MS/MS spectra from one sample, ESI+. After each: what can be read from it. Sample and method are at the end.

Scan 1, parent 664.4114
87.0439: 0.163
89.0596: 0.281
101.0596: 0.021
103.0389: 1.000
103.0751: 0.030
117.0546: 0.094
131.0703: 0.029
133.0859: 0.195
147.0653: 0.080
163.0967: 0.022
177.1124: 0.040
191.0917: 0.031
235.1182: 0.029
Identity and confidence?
C29H62NO15+; most likely C29H58O15 as [M+NH4]+. No structure assigned. Likely class: Carboxylic acids and derivatives. Eluted at 330 s.
Assigned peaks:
- m/z 177.1124 C8H17O4+
- m/z 147.0653 C6H11O4+
- m/z 117.0546 C5H9O3+
- m/z 103.0389 C4H7O3+
- m/z 89.0596 C4H9O2+
- m/z 87.0439 C4H7O2+

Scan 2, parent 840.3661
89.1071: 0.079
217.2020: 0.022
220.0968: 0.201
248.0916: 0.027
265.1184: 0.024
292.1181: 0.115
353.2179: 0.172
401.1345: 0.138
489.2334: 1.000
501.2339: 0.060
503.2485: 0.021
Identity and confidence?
Unknown. Eluted at 340 s.

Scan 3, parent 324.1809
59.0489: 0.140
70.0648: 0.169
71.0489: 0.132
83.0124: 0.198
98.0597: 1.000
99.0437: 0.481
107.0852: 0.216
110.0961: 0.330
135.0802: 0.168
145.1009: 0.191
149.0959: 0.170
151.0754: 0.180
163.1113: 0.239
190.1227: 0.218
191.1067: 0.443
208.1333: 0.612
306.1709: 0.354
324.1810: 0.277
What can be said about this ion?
C17H26NO5+; most likely C17H25NO5 as [M+H]+. No structure assigned. Eluted at 324 s.
Assigned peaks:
- m/z 324.1810 C17H26NO5+ (precursor)
- m/z 208.1333 C12H18NO2+
- m/z 191.1067 C12H15O2+
- m/z 190.1227 C12H16NO+
- m/z 163.1113 C11H15O+
- m/z 151.0754 C9H11O2+
- m/z 149.0959 C10H13O+
- m/z 145.1009 C11H13+
- m/z 135.0802 C9H11O+
- m/z 110.0961 C7H12N+
- m/z 107.0852 C8H11+
- m/z 99.0437 C5H7O2+
- m/z 98.0597 C5H8NO+
- m/z 83.0124 C4H3O2+
- m/z 71.0489 C4H7O+
- m/z 70.0648 C4H8N+
- m/z 59.0489 C3H7O+

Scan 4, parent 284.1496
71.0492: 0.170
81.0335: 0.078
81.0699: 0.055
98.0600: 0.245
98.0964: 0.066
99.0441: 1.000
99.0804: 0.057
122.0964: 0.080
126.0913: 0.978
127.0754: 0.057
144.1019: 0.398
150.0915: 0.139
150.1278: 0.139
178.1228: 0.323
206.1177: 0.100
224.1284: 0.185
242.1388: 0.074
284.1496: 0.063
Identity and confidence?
The ion is C14H22NO5+. Eluted at 329 s.
Assigned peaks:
- m/z 284.1496 C14H22NO5+ (precursor)
- m/z 242.1388 C12H20NO4+
- m/z 224.1284 C12H18NO3+
- m/z 206.1177 C12H16NO2+
- m/z 178.1228 C11H16NO+
- m/z 150.1278 C10H16N+
- m/z 150.0915 C9H12NO+
- m/z 144.1019 C7H14NO2+
- m/z 127.0754 C7H11O2+
- m/z 126.0913 C7H12NO+
- m/z 122.0964 C8H12N+
- m/z 99.0804 C6H11O+
- m/z 99.0441 C5H7O2+
- m/z 98.0964 C6H12N+
- m/z 98.0600 C5H8NO+
- m/z 81.0699 C6H9+
- m/z 81.0335 C5H5O+
- m/z 71.0492 C4H7O+

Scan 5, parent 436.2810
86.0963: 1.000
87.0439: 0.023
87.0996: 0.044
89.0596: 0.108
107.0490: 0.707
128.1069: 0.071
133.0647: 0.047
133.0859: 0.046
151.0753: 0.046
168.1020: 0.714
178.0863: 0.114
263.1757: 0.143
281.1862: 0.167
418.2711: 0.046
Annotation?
C23H38N3O5+; most likely C23H37N3O5 as [M+H]+. No structure assigned. Likely class: Carboxylic acids and derivatives. Eluted at 346 s.
Assigned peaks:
- m/z 281.1862 C15H25N2O3+
- m/z 263.1757 C15H23N2O2+
- m/z 178.0863 C10H12NO2+
- m/z 168.1020 C9H14NO2+
- m/z 151.0753 C9H11O2+
- m/z 133.0647 C9H9O+
- m/z 128.1069 C7H14NO+
- m/z 107.0490 C7H7O+
- m/z 86.0963 C5H12N+

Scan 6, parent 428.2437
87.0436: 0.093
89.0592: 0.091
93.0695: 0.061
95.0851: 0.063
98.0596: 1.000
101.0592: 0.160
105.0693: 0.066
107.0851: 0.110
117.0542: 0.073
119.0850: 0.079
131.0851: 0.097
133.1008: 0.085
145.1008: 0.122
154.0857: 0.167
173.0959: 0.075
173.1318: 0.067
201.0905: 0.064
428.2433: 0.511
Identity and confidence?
Tentative composition C25H34NO5+. Eluted at 342 s.
Assigned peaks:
- m/z 428.2433 C25H34NO5+ (precursor)
- m/z 201.0905 C13H13O2+
- m/z 173.1318 C13H17+
- m/z 173.0959 C12H13O+
- m/z 154.0857 C8H12NO2+
- m/z 145.1008 C11H13+
- m/z 131.0851 C10H11+
- m/z 119.0850 C9H11+
- m/z 117.0542 C5H9O3+
- m/z 107.0851 C8H11+
- m/z 105.0693 C8H9+
- m/z 101.0592 C5H9O2+
- m/z 98.0596 C5H8NO+
- m/z 95.0851 C7H11+
- m/z 93.0695 C7H9+
- m/z 87.0436 C4H7O2+

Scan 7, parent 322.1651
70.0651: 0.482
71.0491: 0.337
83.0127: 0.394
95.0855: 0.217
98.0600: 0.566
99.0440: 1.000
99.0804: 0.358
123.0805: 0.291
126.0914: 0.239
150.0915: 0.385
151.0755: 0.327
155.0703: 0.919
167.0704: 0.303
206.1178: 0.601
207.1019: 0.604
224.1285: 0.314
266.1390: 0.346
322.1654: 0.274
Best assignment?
The ion is C17H24NO5+. Eluted at 329 s.
Assigned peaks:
- m/z 322.1654 C17H24NO5+ (precursor)
- m/z 266.1390 C14H20NO4+
- m/z 224.1285 C12H18NO3+
- m/z 207.1019 C12H15O3+
- m/z 206.1178 C12H16NO2+
- m/z 167.0704 C9H11O3+
- m/z 155.0703 C8H11O3+
- m/z 151.0755 C9H11O2+
- m/z 150.0915 C9H12NO+
- m/z 126.0914 C7H12NO+
- m/z 123.0805 C8H11O+
- m/z 99.0804 C6H11O+
- m/z 99.0440 C5H7O2+
- m/z 98.0600 C5H8NO+
- m/z 95.0855 C7H11+
- m/z 83.0127 C4H3O2+
- m/z 71.0491 C4H7O+
- m/z 70.0651 C4H8N+

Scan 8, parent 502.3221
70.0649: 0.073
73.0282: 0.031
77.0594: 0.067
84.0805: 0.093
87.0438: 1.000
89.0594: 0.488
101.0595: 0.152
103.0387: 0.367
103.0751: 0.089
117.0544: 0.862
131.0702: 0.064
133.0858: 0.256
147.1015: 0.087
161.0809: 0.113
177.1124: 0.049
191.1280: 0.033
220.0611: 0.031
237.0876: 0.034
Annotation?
C22H48NO11+; most likely C22H44O11 as [M+NH4]+. No structure assigned. Likely class: Carboxylic acids and derivatives. Eluted at 328 s.
Assigned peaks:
- m/z 177.1124 C8H17O4+
- m/z 161.0809 C7H13O4+
- m/z 147.1015 C7H15O3+
- m/z 131.0702 C6H11O3+
- m/z 117.0544 C5H9O3+
- m/z 103.0751 C5H11O2+
- m/z 103.0387 C4H7O3+
- m/z 101.0595 C5H9O2+
- m/z 89.0594 C4H9O2+
- m/z 87.0438 C4H7O2+
- m/z 77.0594 C3H9O2+
Structure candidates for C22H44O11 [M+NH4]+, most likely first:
- COC(=O)COCCOCCOCCOCCOCCOCCOCCOCCOC(C)C, p=23%
- CC(C)(C)OC(=O)COCCOCCOCCOCCOCCOCCOCCOCCO, p=10%
- none of these, p=67%

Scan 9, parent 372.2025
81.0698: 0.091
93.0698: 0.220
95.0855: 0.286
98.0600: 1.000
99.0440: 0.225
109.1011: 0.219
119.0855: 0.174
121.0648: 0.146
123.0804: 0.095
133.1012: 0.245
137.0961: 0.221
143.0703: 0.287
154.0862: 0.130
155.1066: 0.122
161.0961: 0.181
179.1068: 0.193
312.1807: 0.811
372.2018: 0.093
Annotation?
Level 4: C18H30NO7+. Eluted at 323 s.
Assigned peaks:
- m/z 372.2018 C18H30NO7+ (precursor)
- m/z 312.1807 C16H26NO5+
- m/z 179.1068 C11H15O2+
- m/z 161.0961 C11H13O+
- m/z 155.1066 C9H15O2+
- m/z 154.0862 C8H12NO2+
- m/z 143.0703 C7H11O3+
- m/z 137.0961 C9H13O+
- m/z 123.0804 C8H11O+
- m/z 121.0648 C8H9O+
- m/z 119.0855 C9H11+
- m/z 109.1011 C8H13+
- m/z 99.0440 C5H7O2+
- m/z 98.0600 C5H8NO+
- m/z 95.0855 C7H11+
- m/z 93.0698 C7H9+
- m/z 81.0698 C6H9+

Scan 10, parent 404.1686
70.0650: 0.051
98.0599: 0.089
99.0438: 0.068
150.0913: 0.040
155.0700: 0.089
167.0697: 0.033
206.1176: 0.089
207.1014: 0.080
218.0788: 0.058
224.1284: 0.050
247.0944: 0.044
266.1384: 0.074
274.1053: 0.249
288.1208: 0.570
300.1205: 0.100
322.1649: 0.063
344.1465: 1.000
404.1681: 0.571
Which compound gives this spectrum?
C19H27NNaO7+; most likely C19H27NO7 as [M+Na]+. No structure assigned. Eluted at 329 s.
Assigned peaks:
- m/z 404.1681 C19H27NNaO7+ (precursor)
- m/z 344.1465 C17H23NNaO5+
- m/z 322.1649 C17H24NO5+
- m/z 300.1205 C15H19NNaO4+
- m/z 288.1208 C14H19NNaO4+
- m/z 274.1053 C13H17NNaO4+
- m/z 266.1384 C14H20NO4+
- m/z 247.0944 C12H16NaO4+
- m/z 224.1284 C12H18NO3+
- m/z 218.0788 C10H13NNaO3+
- m/z 207.1014 C12H15O3+
- m/z 206.1176 C12H16NO2+
- m/z 155.0700 C8H11O3+
- m/z 150.0913 C9H12NO+
- m/z 99.0438 C5H7O2+
- m/z 98.0599 C5H8NO+
- m/z 70.0650 C4H8N+

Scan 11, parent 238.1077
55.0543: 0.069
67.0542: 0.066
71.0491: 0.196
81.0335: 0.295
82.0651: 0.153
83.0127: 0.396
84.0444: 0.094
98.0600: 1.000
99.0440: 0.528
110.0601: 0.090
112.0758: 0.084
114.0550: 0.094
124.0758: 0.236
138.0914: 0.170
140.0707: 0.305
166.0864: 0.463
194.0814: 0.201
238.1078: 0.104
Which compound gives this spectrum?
The ion is C12H16NO4+. Eluted at 323 s.
Assigned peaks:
- m/z 238.1078 C12H16NO4+ (precursor)
- m/z 194.0814 C10H12NO3+
- m/z 166.0864 C9H12NO2+
- m/z 140.0707 C7H10NO2+
- m/z 138.0914 C8H12NO+
- m/z 124.0758 C7H10NO+
- m/z 114.0550 C5H8NO2+
- m/z 112.0758 C6H10NO+
- m/z 110.0601 C6H8NO+
- m/z 99.0440 C5H7O2+
- m/z 98.0600 C5H8NO+
- m/z 84.0444 C4H6NO+
- m/z 83.0127 C4H3O2+
- m/z 82.0651 C5H8N+
- m/z 81.0335 C5H5O+
- m/z 71.0491 C4H7O+
- m/z 67.0542 C5H7+
- m/z 55.0543 C4H7+

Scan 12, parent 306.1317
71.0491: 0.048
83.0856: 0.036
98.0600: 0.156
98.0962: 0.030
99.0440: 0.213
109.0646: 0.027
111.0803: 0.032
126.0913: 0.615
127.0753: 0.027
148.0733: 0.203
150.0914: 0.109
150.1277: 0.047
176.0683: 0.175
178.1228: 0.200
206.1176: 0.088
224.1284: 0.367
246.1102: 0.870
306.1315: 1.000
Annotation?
C14H21NNaO5+; most likely C14H21NO5 as [M+Na]+. No structure assigned. Eluted at 329 s.
Assigned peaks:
- m/z 306.1315 C14H21NNaO5+ (precursor)
- m/z 246.1102 C12H17NNaO3+
- m/z 224.1284 C12H18NO3+
- m/z 206.1176 C12H16NO2+
- m/z 178.1228 C11H16NO+
- m/z 176.0683 C8H11NNaO2+
- m/z 150.1277 C10H16N+
- m/z 150.0914 C9H12NO+
- m/z 148.0733 C7H11NNaO+
- m/z 126.0913 C7H12NO+
- m/z 99.0440 C5H7O2+
- m/z 98.0600 C5H8NO+
- m/z 83.0856 C6H11+
- m/z 71.0491 C4H7O+

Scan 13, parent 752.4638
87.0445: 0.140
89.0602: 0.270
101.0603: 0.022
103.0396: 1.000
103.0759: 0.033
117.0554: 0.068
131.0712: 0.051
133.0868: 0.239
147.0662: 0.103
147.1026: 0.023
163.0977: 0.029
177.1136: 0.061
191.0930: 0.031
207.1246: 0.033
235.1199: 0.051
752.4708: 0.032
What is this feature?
C33H70NO17+; most likely C33H66O17 as [M+NH4]+. No structure assigned. Likely class: Carboxylic acids and derivatives. Eluted at 343 s.
Assigned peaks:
- m/z 752.4708 C33H70NO17+ (precursor)
- m/z 117.0554 C5H9O3+
- m/z 103.0396 C4H7O3+
- m/z 89.0602 C4H9O2+
- m/z 87.0445 C4H7O2+

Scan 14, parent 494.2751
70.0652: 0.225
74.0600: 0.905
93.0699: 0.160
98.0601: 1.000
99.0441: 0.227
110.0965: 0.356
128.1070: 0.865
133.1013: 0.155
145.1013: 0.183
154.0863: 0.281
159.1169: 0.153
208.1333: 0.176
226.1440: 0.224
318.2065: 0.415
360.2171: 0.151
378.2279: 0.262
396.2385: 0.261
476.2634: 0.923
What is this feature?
The ion is C26H40NO8+. Eluted at 339 s.
Assigned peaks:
- m/z 476.2634 C26H38NO7+
- m/z 396.2385 C21H34NO6+
- m/z 378.2279 C21H32NO5+
- m/z 360.2171 C21H30NO4+
- m/z 318.2065 C19H28NO3+
- m/z 226.1440 C12H20NO3+
- m/z 208.1333 C12H18NO2+
- m/z 159.1169 C12H15+
- m/z 154.0863 C8H12NO2+
- m/z 145.1013 C11H13+
- m/z 128.1070 C7H14NO+
- m/z 110.0965 C7H12N+
- m/z 99.0441 C5H7O2+
- m/z 98.0601 C5H8NO+
- m/z 93.0699 C7H9+
- m/z 74.0600 C3H8NO+
- m/z 70.0652 C4H8N+

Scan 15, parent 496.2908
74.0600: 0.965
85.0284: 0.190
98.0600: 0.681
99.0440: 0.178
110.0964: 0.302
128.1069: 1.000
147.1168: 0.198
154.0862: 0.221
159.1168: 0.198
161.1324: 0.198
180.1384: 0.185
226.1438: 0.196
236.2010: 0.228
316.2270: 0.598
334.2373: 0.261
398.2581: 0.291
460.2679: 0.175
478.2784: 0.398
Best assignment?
The ion is C26H42NO8+. Eluted at 323 s.
Assigned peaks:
- m/z 478.2784 C26H40NO7+
- m/z 460.2679 C26H38NO6+
- m/z 334.2373 C20H32NO3+
- m/z 316.2270 C20H30NO2+
- m/z 236.2010 C15H26NO+
- m/z 226.1438 C12H20NO3+
- m/z 180.1384 C11H18NO+
- m/z 161.1324 C12H17+
- m/z 159.1168 C12H15+
- m/z 154.0862 C8H12NO2+
- m/z 147.1168 C11H15+
- m/z 128.1069 C7H14NO+
- m/z 110.0964 C7H12N+
- m/z 99.0440 C5H7O2+
- m/z 98.0600 C5H8NO+
- m/z 85.0284 C4H5O2+
- m/z 74.0600 C3H8NO+

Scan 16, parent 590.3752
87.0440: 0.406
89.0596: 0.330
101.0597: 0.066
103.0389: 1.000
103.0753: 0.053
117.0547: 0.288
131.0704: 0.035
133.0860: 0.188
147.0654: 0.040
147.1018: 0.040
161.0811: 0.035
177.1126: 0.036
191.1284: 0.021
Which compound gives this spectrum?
C26H56NO13+; most likely C26H52O13 as [M+NH4]+. No structure assigned. Likely class: Carboxylic acids and derivatives. Eluted at 343 s.
Assigned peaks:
- m/z 147.0654 C6H11O4+
- m/z 117.0547 C5H9O3+
- m/z 103.0753 C5H11O2+
- m/z 103.0389 C4H7O3+
- m/z 101.0597 C5H9O2+
- m/z 89.0596 C4H9O2+
- m/z 87.0440 C4H7O2+
Structure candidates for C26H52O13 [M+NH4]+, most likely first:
- COC(=O)COCCOCCOCCOCCOCCOCCOCCOCCOCCOCCOC(C)C, p=7%
- CC(C)(C)OC(=O)COCCOCCOCCOCCOCCOCCOCCOCCOCCOCCO, p=5%
- none of these, p=88%

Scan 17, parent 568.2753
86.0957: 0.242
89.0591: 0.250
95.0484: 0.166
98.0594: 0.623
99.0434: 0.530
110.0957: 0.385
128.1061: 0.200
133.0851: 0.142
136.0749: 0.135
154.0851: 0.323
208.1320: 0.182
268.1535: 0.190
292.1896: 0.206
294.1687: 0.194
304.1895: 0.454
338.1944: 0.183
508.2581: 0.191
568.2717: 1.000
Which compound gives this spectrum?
The ion is C28H42NO11+. Eluted at 328 s.
Assigned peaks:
- m/z 568.2717 C28H42NO11+ (precursor)
- m/z 304.1895 C18H26NO3+
- m/z 292.1896 C17H26NO3+
- m/z 268.1535 C14H22NO4+
- m/z 208.1320 C12H18NO2+
- m/z 154.0851 C8H12NO2+
- m/z 136.0749 C8H10NO+
- m/z 128.1061 C7H14NO+
- m/z 110.0957 C7H12N+
- m/z 99.0434 C5H7O2+
- m/z 98.0594 C5H8NO+
- m/z 95.0484 C6H7O+
- m/z 89.0591 C4H9O2+
- m/z 86.0957 C5H12N+

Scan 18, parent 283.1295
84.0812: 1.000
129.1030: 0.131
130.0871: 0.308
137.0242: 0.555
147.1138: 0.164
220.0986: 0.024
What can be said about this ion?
The ion is C13H19N2O5+. May be an in-source fragment. Eluted at 330 s.
Assigned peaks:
- m/z 130.0871 C6H12NO2+
- m/z 129.1030 C6H13N2O+
- m/z 84.0812 C5H10N+

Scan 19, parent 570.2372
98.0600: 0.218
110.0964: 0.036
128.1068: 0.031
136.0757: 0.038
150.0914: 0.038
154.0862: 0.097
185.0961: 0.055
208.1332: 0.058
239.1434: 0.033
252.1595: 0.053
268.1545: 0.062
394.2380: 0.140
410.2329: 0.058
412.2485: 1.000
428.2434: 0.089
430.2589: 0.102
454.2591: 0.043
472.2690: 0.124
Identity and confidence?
The ion is C27H40NO10S+. Eluted at 324 s.
Assigned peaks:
- m/z 472.2690 C27H38NO6+
- m/z 430.2589 C25H36NO5+
- m/z 428.2434 C25H34NO5+
- m/z 412.2485 C25H34NO4+
- m/z 410.2329 C25H32NO4+
- m/z 394.2380 C25H32NO3+
- m/z 268.1545 C14H22NO4+
- m/z 252.1595 C14H22NO3+
- m/z 208.1332 C12H18NO2+
- m/z 185.0961 C13H13O+
- m/z 154.0862 C8H12NO2+
- m/z 98.0600 C5H8NO+

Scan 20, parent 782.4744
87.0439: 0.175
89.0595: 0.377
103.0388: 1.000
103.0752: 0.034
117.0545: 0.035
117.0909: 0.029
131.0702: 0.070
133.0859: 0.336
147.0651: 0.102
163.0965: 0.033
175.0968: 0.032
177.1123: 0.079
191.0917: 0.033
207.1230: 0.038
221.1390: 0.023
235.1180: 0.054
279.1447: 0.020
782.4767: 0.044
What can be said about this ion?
C34H72NO18+; most likely C34H68O18 as [M+NH4]+. No structure assigned. Eluted at 326 s.
Assigned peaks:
- m/z 782.4767 C34H72NO18+ (precursor)
- m/z 235.1180 C10H19O6+
- m/z 177.1123 C8H17O4+
- m/z 147.0651 C6H11O4+
- m/z 131.0702 C6H11O3+
- m/z 103.0388 C4H7O3+
- m/z 89.0595 C4H9O2+
- m/z 87.0439 C4H7O2+

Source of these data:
Source: Burkholderia
MS platform: Orbitrap ID-X
Preparation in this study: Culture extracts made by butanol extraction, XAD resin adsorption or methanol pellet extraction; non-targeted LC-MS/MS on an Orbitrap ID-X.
Sample: method: Orbitrap ID-X LC-MS/MS; extract: XAD resin; medium: M9
Study: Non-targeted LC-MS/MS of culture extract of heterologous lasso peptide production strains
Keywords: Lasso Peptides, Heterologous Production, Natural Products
